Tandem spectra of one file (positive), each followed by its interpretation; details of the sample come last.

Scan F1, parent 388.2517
371.2253 = 27 = C16H35O9+
283.1733 = 3
221.1371 = 3
177.1110 = 22 = C8H17O4+ (piece *CCOCCOCCOCCO)
133.0850 = 68 = C6H13O3+ (piece *CCOCCOCCO)
89.0591 = 100 = C4H9O2+ (piece *CCOCCO)
87.0436 = 3
What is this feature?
Best structure, with high confidence: Octaethylene glycol, OCCOCCOCCOCCOCCOCCOCCOCCO (C16H34O9, [M+NH4]+). It comes off at 205 s.
Chance of each structure for C16H34O9 [M+NH4]+: Octaethylene glycol, OCCOCCOCCOCCOCCOCCOCCOCCO (0.91); not listed (0.09)

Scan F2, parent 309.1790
309.1804 = 25 = precursor
291.1303 = 9
277.1170 = 4
265.2341 = 82
264.2308 = 5
247.2236 = 15
196.0956 = 83 = C10H14NO3+
179.0692 = 42 = C10H11O3+
137.0589 = 12 = C8H9O2+
136.0749 = 40 = C8H10NO+
119.0485 = 5 = C8H7O+
115.0383 = 11 = C5H7O3+
86.0960 = 100 = C5H12N+
84.0805 = 6 = C5H10N+
What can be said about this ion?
Ion C16H25N2O4+, likely [M+H]+ of C16H24N2O4; structure open. Likely class: Carboxylic acids and derivatives. It comes off at 208 s.
Chance of each structure for C16H24N2O4 [M+H]+: COC(=O)C(Cc1ccc(O)cc1)NC(=O)C(N)CC(C)C (0.30); not listed (0.70)

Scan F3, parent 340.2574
340.2572 = 90 = precursor
322.2468 = 100 = C18H32N3O2+
227.1739 = 23 = C12H23N2O2+
226.1899 = 7 = C12H24N3O+
209.1634 = 54 = C12H21N2O+
114.0906 = 25 = C6H12NO+
113.1065 = 11 = C6H13N2+
96.0801 = 22 = C6H10N+
Best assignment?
Composition C18H34N3O3+; not identified further. It comes off at 211 s.

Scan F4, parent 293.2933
293.2934 = 91 = precursor
276.1215 = 7
248.1268 = 10
225.2313 = 20 = C14H29N2+
223.2156 = 17 = C14H27N2+
222.2204 = 100 = C15H28N+
155.1534 = 17 = C9H19N2+
154.1581 = 41 = C10H20N+
152.1425 = 16 = C10H18N+
140.1425 = 16 = C9H18N+
138.1269 = 34 = C9H16N+
120.0800 = 5 = C8H10N+
86.0960 = 15 = C5H12N+
84.0804 = 32 = C5H10N+
What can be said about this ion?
Composition C19H37N2+; not identified further. It comes off at 215 s.

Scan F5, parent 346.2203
346.2205 = 100 = precursor
328.2099 = 12 = C17H30NO5+
159.1158 = 2 = C12H15+
147.1158 = 3 = C11H15+
145.1002 = 2
133.1002 = 2 = C10H13+
120.0647 = 18 = C4H10NO3+
119.0847 = 2 = C9H11+
107.0848 = 2 = C8H11+
105.0691 = 2 = C8H9+
102.0543 = 44 = C4H8NO2+
95.0849 = 2 = C7H11+
93.0693 = 2 = C7H9+
81.0695 = 2 = C6H9+
Which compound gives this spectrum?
Ion C17H32NO6+, likely [M+H]+ of C17H31NO6; structure open. It comes off at 221 s.

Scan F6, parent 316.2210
316.2245 = 6 = precursor
217.1535 = 13 = C10H21N2O3+
171.1118 = 39 = C8H15N2O2+
157.1327 = 4 = C8H17N2O+
146.1166 = 96 = C7H16NO2+
143.1171 = 100 = C7H15N2O+
86.0960 = 58 = C5H12N+
Best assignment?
Ion C15H30N3O4+, likely [M+H]+ of C15H29N3O4; structure open. It comes off at 222 s.

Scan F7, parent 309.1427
309.1414 = 12 = precursor
292.1164 = 7 = C15H18NO5+
186.0900 = 7 = C12H12NO+
180.1008 = 59 = C10H14NO2+
163.0743 = 5 = C10H11O2+
146.1166 = 18 = C7H16NO2+
136.0748 = 74 = C8H10NO+
130.0491 = 5 = C5H8NO3+
121.0640 = 8 = C8H9O+
120.0800 = 100 = C8H10N+
119.0484 = 4 = C8H7O+
91.0536 = 4 = C7H7+
86.0960 = 11 = C5H12N+
84.0440 = 14 = C4H6NO+
Annotation?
Ion C15H21N2O5+, likely [M+H]+ of C15H20N2O5; structure open. It comes off at 225 s.

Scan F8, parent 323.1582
323.1570 = 25 = precursor
306.1317 = 9 = C16H20NO5+
305.1436 = 8
305.1051 = 9
291.1314 = 7 = C15H19N2O4+
246.1109 = 8 = C14H16NO3+
180.1008 = 64 = C10H14NO2+
163.0744 = 9 = C10H11O2+
144.0643 = 8 = C6H10NO3+
121.0639 = 8 = C8H9O+
120.0801 = 100 = C8H10N+
98.0958 = 10 = C6H12N+
86.0960 = 7 = C5H12N+
84.0440 = 18 = C4H6NO+
What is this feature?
Ion C16H23N2O5+, likely [M+H]+ of C16H22N2O5; structure open. It comes off at 226 s.
Chance of each structure for C16H22N2O5 [M+H]+: COC(=O)C(N)CCC(=O)NC(Cc1ccccc1)C(=O)OC (in silico) (0.19); not listed (0.81)

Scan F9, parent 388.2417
388.2468 = 49
353.1212 = 17
335.1100 = 16
307.1156 = 12
257.1481 = 69 = C12H21N2O4+
243.1329 = 10 = C11H19N2O4+
229.1534 = 77 = C11H21N2O3+
211.1429 = 14 = C11H19N2O2+
197.1275 = 23 = C10H17N2O2+
184.1321 = 12 = C10H18NO2+
116.0699 = 44 = C5H10NO2+
89.0592 = 13 = C4H9O2+
86.0960 = 100 = C5H12N+
84.0439 = 11 = C4H6NO+
What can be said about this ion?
Ion C18H34N3O6+, likely [M+H]+ of C18H33N3O6; structure open. It comes off at 230 s.

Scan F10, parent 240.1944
240.1943 = 72 = precursor
172.1320 = 52 = C9H18NO2+
170.1165 = 10 = C9H16NO2+
116.0698 = 10 = C5H10NO2+
104.0699 = 100 = C4H10NO2+
98.0594 = 7 = C5H8NO+
87.0435 = 26 = C4H7O2+
86.0595 = 13 = C4H8NO+
Annotation?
Composition C14H26NO2+; not identified further. It comes off at 237 s.

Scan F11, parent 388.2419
388.2468 = 19
257.1480 = 49 = C12H21N2O4+
229.1535 = 81 = C11H21N2O3+
211.1429 = 23 = C11H19N2O2+
199.1793 = 22 = C11H23N2O+
197.1274 = 27 = C10H17N2O2+
184.1321 = 12 = C10H18NO2+
162.0753 = 22 = C6H12NO4+
152.1061 = 11 = C9H14NO+
132.1012 = 9 = C6H14NO2+
116.0699 = 37 = C5H10NO2+
102.0544 = 11 = C4H8NO2+
86.0960 = 100 = C5H12N+
84.0440 = 10 = C4H6NO+
What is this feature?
Ion C18H34N3O6+, likely [M+H]+ of C18H33N3O6; structure open. It comes off at 237 s.

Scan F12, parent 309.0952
309.0960 = 11 = precursor
291.1264 = 13
277.1168 = 7
277.0690 = 100 = C14H13O6+
273.1115 = 6
249.0721 = 6
245.1145 = 9
235.0586 = 93 = C12H11O5+
207.0634 = 7 = C11H11O4+
203.1048 = 7 = C13H15O2+
193.0484 = 32 = C10H9O4+
189.0895 = 7 = C12H13O2+
161.0953 = 6 = C11H13O+
151.0380 = 18 = C8H7O3+
Best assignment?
Ion C15H17O7+, likely [M+H]+ of C15H16O7; structure open. It comes off at 252 s.

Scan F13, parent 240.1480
240.1480 = 100 = precursor
195.0904 = 48 = C13H11N2+
147.0907 = 36 = C9H11N2+
132.0672 = 2
104.0699 = 1
92.0488 = 3 = C6H6N+
Annotation?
Ion C15H18N3+, likely [M+H]+ of C15H17N3; structure open. It comes off at 260 s.
Chance of each structure for C15H17N3 [M+H]+: 1,1-dimethyl-2,3-diphenylguanidine, CN(C)C(=Nc1ccccc1)Nc1ccccc1 (0.43); not listed (0.57)

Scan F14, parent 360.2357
360.2359 = 100 = precursor
342.2253 = 15 = C18H32NO5+
199.1467 = 3 = C15H19+
159.1157 = 3 = C12H15+
147.1157 = 5 = C11H15+
145.1001 = 3 = C11H13+
133.1001 = 3 = C10H13+
120.0646 = 27 = C4H10NO3+
119.0847 = 4 = C9H11+
107.0847 = 4 = C8H11+
105.0691 = 4 = C8H9+
102.0542 = 63 = C4H8NO2+
93.0692 = 4 = C7H9+
86.0959 = 4 = C5H12N+
What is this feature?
Ion C18H34NO6+, likely [M+H]+ of C18H33NO6; structure open. It comes off at 260 s.

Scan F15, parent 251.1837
251.1841 = 18 = precursor
191.1050 = 4
191.0679 = 3
175.1318 = 13 = C9H19O3+
163.0744 = 3
135.1006 = 4
131.0847 = 3
121.1003 = 5 = C9H13+
117.0903 = 100 = C6H13O2+
99.0798 = 5 = C6H11O+
Identity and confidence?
Ion C12H27O5+, likely [M+H]+ of C12H26O5; structure open. It comes off at 261 s.

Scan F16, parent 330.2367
330.2400 = 4 = precursor
217.1535 = 13 = C10H21N2O3+
185.1273 = 26 = C9H17N2O2+
157.1326 = 58 = C8H17N2O+
146.1166 = 67 = C7H16NO2+
86.0960 = 100 = C5H12N+
Annotation?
Ion C16H32N3O4+, likely [M+H]+ of C16H31N3O4; structure open. It comes off at 263 s.

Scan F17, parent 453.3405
453.3402 = 100 = precursor
435.3299 = 35 = C24H43N4O3+
336.2257 = 11 = C18H30N3O3+
326.2778 = 6 = C18H36N3O2+
228.1577 = 3 = C12H22NO3+
226.1897 = 12 = C12H24N3O+
210.1472 = 29 = C12H20NO2+
209.1633 = 32 = C12H21N2O+
182.1526 = 9 = C11H20NO+
139.0855 = 4 = C7H11N2O+
128.0696 = 4 = C6H10NO2+
111.0432 = 2 = C6H7O2+
100.1113 = 31 = C6H14N+
83.0850 = 3 = C6H11+
Best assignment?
Composition C24H45N4O4+; not identified further. It comes off at 267 s.

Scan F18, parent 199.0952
181.0847 = 13 = C10H13O3+
163.0743 = 31 = C10H11O2+
153.0900 = 13 = C9H13O2+
141.0537 = 35 = C7H9O3+
139.0744 = 10 = C8H11O2+
135.0795 = 15 = C9H11O+
125.0953 = 13 = C8H13O+
121.0640 = 10 = C8H9O+
111.0797 = 16 = C7H11O+
109.0641 = 46 = C7H9O+
107.0849 = 19 = C8H11+
97.0642 = 100 = C6H9O+
93.0693 = 13 = C7H9+
83.0851 = 34 = C6H11+
What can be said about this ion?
Composition C10H15O4+; not identified further. It comes off at 270 s.

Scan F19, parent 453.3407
453.3408 = 100 = precursor
435.3303 = 33 = C24H43N4O3+
336.2262 = 10 = C18H30N3O3+
326.2782 = 6 = C18H36N3O2+
228.1582 = 2 = C12H22NO3+
226.1900 = 10 = C12H24N3O+
218.9559 = 3
210.1476 = 26 = C12H20NO2+
209.1635 = 29 = C12H21N2O+
182.1528 = 8 = C11H20NO+
139.0856 = 3 = C7H11N2O+
128.0697 = 3 = C6H10NO2+
100.1114 = 30 = C6H14N+
83.0851 = 2 = C6H11+
Identity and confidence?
Composition C24H45N4O4+; not identified further. It comes off at 274 s.

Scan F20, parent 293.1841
275.0999 = 4
232.0954 = 4
204.1006 = 24 = C12H14NO2+
190.0850 = 100 = C11H12NO2+
162.0903 = 7 = C10H12NO+
146.1166 = 9 = C7H16NO2+
120.0800 = 31 = C8H10N+
86.0960 = 8 = C5H12N+
What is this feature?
Composition C16H25N2O3+; not identified further. It comes off at 274 s.

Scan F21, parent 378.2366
360.1429 = 13
342.2058 = 7
332.1501 = 6
279.1690 = 7 = C15H23N2O3+
199.1430 = 35 = C10H19N2O2+
190.1213 = 11 = C12H16NO+
180.1008 = 100 = C10H14NO2+
171.1482 = 100 = C9H19N2O+
163.0746 = 7 = C10H11O2+
123.0798 = 14 = C8H11O+
120.0801 = 78 = C8H10N+
100.0751 = 6 = C5H10NO+
99.0433 = 6 = C5H7O2+
93.0695 = 6 = C7H9+
What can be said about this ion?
Ion C20H32N3O4+, likely [M+H]+ of C20H31N3O4; structure open. It comes off at 277 s.
Chance of each structure for C20H31N3O4 [M+H]+: COC(=O)C(Cc1ccccc1)NC(=O)C(NC(=O)C(N)C(C)C)C(C)C (in silico) (0.21); not listed (0.79)

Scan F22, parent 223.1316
223.1307 = 90 = precursor
205.1204 = 47 = C13H17O2+
177.1259 = 29 = C12H17O+
167.0693 = 53 = C9H11O3+
163.1107 = 100 = C11H15O+
163.0744 = 28 = C10H11O2+
159.1159 = 26
149.0953 = 22 = C10H13O+
145.1003 = 30 = C11H13+
135.0796 = 22 = C9H11O+
125.0590 = 21 = C7H9O2+
121.1004 = 21 = C9H13+
107.0849 = 20 = C8H11+
95.0486 = 22 = C6H7O+
What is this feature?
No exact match. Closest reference: 2-(6-hydroxy-6-methyloctyl)-2H-furan-5-one, CCC(C)(O)CCCCCC1C=CC(=O)O1 ([M+H-H2O]+ 209.1536), shifted by +13.9793 (+O -H2). Ion formula C13H19O3+. Treat the relationship as a lead only. It comes off at 278 s.

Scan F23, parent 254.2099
254.2097 = 78 = precursor
236.1265 = 10
186.1476 = 49 = C10H20NO2+
184.1319 = 12 = C10H18NO2+
130.0853 = 9 = C6H12NO2+
118.0854 = 85 = C5H12NO2+
116.0698 = 4 = C5H10NO2+
101.0590 = 100 = C5H9O2+
98.0594 = 4
Identity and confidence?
Composition C15H28NO2+; not identified further. It comes off at 279 s.

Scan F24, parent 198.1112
198.1111 = 55 = precursor
166.0853 = 15 = C9H12NO2+
138.0904 = 22 = C8H12NO+
124.0749 = 100 = C7H10NO+
110.0594 = 11 = C6H8NO+
96.0801 = 4
What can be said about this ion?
Ion C10H16NO3+, likely [M+H]+ of C10H15NO3; structure open. It comes off at 279 s.

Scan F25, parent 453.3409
453.3414 = 100 = precursor
435.3304 = 34 = C24H43N4O3+
336.2257 = 8 = C18H30N3O3+
326.2780 = 6 = C18H36N3O2+
226.1902 = 10 = C12H24N3O+
210.1476 = 27 = C12H20NO2+
209.1636 = 30 = C12H21N2O+
182.1528 = 8 = C11H20NO+
167.1058 = 6 = C10H15O2+
149.0951 = 4 = C10H13O+
114.0906 = 4 = C6H12NO+
111.0434 = 3 = C6H7O2+
107.0848 = 5 = C8H11+
100.1115 = 28 = C6H14N+
Which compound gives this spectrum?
Composition C24H45N4O4+; not identified further. It comes off at 279 s.

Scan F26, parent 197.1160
197.1156 = 97 = precursor
179.1052 = 100 = C11H15O2+
161.0949 = 30 = C11H13O+
151.1106 = 5 = C10H15O+
137.0949 = 4 = C9H13O+
137.0586 = 5 = C8H9O2+
135.1157 = 54 = C10H15+
133.1001 = 35 = C10H13+
121.0638 = 4 = C8H9O+
119.0845 = 4 = C9H11+
107.0847 = 35 = C8H11+
105.0691 = 7 = C8H9+
93.0692 = 10 = C7H9+
91.0535 = 4 = C7H7+
Which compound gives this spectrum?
Level 2: Loliolide | C11H16O3 | [M+H]+ | CC1(C)CC(O)CC2(C)OC(=O)C=C12. It comes off at 281 s.

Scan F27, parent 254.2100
254.2100 = 95 = precursor
186.1477 = 57 = C10H20NO2+
184.1320 = 13 = C10H18NO2+
130.0855 = 9 = C6H12NO2+
118.0855 = 91 = C5H12NO2+
116.0699 = 5 = C5H10NO2+
101.0591 = 100 = C5H9O2+
98.0595 = 3
Best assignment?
Composition C15H28NO2+; not identified further. It comes off at 284 s.

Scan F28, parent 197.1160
197.1158 = 100 = precursor
179.1055 = 99 = C11H15O2+
161.0951 = 29 = C11H13O+
151.1108 = 9 = C10H15O+
137.0952 = 11 = C9H13O+
137.0589 = 15 = C8H9O2+
135.1159 = 50 = C10H15+
133.1003 = 34 = C10H13+
121.0640 = 9 = C8H9O+
109.0641 = 8 = C7H9O+
107.0848 = 34 = C8H11+
105.0692 = 9 = C8H9+
93.0693 = 12 = C7H9+
91.0536 = 12 = C7H7+
Which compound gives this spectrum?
Putatively Loliolide (C11H16O3, [M+H]+): CC1(C)CC(O)CC2(C)OC(=O)C=C12. It comes off at 287 s.

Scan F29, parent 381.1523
381.1521 = 100 = precursor
363.1441 = 56
349.1362 = 34
345.1318 = 46 = C19H21O6+
335.1483 = 46
317.1373 = 66 = C18H21O5+
303.1223 = 35
299.1264 = 43 = C18H19O4+
275.1268 = 30 = C16H19O4+
271.1321 = 38 = C17H19O3+
257.1154 = 36 = C16H17O3+
229.1208 = 32 = C15H17O2+
215.1060 = 31 = C14H15O2+
173.0952 = 30 = C12H13O+
Which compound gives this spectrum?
Ion C19H25O8+, likely [M+H]+ of C19H24O8; structure open. It comes off at 292 s.

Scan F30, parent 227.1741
227.1741 = 85 = precursor
199.1792 = 18 = C11H23N2O+
182.1529 = 28 = C11H20NO+
167.1057 = 11 = C10H15O2+
167.0693 = 14
154.1581 = 20 = C10H20N+
149.0952 = 14 = C10H13O+
149.0589 = 12
143.1170 = 9 = C7H15N2O+
114.0907 = 14 = C6H12NO+
107.0849 = 12 = C8H11+
100.1115 = 24 = C6H14N+
93.0694 = 9 = C7H9+
86.0960 = 100 = C5H12N+
Which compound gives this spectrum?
Composition C12H23N2O2+; not identified further. It comes off at 296 s.

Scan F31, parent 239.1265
239.1255 = 58 = precursor
221.1160 = 100 = C13H17O3+
203.1054 = 71 = C13H15O2+
193.1211 = 28 = C12H17O2+
179.1055 = 28 = C11H15O2+
179.0692 = 18 = C10H11O3+
175.1108 = 20 = C12H15O+
161.0952 = 100 = C11H13O+
137.0953 = 27 = C9H13O+
137.0589 = 17 = C8H9O2+
133.1003 = 19 = C10H13+
123.0797 = 21 = C8H11O+
109.1006 = 22 = C8H13+
85.0280 = 27 = C4H5O2+
Which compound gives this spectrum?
Ion C13H19O4+, likely [M+H]+ of C13H18O4; structure open. It comes off at 298 s.

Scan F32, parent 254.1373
254.1371 = 29 = precursor
236.1268 = 100 = C13H18NO3+
222.1109 = 4
204.1006 = 10 = C12H14NO2+
186.1477 = 5
186.0902 = 4 = C12H12NO+
176.1058 = 17 = C11H14NO+
162.0903 = 17 = C10H12NO+
138.0541 = 8 = C7H8NO2+
134.0955 = 4
133.0639 = 4
118.0855 = 7 = C5H12NO2+
101.0591 = 8 = C5H9O2+
Identity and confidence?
Ion C13H20NO4+, likely [M+H]+ of C13H19NO4; structure open. It comes off at 301 s.

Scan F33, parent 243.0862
243.0858 = 100 = precursor
218.0909 = 2
216.0752 = 19 = C11H10N3O2+
200.0802 = 4 = C11H10N3O+
198.0644 = 3 = C11H8N3O+
190.0958 = 1
183.1001 = 1
174.1012 = 1
172.0856 = 20 = C10H10N3+
170.0698 = 1
145.0749 = 1
What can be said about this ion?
[M+H]+ of lumichrome (C12H10N4O2); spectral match. O=c1[nH]c(=O)[nH]c2nc3cc(C)c(C)cc3nc12. It comes off at 302 s.

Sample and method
Source given for the study: environmental samples
Instrument: Q Exactive
Preparation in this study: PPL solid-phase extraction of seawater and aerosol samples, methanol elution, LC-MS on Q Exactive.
Time: bloom 3
Extract: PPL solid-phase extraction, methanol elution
Material: seawater dissolved organic matter
Study: IIN - MART2018 Sea Spray Aerosol
Accession: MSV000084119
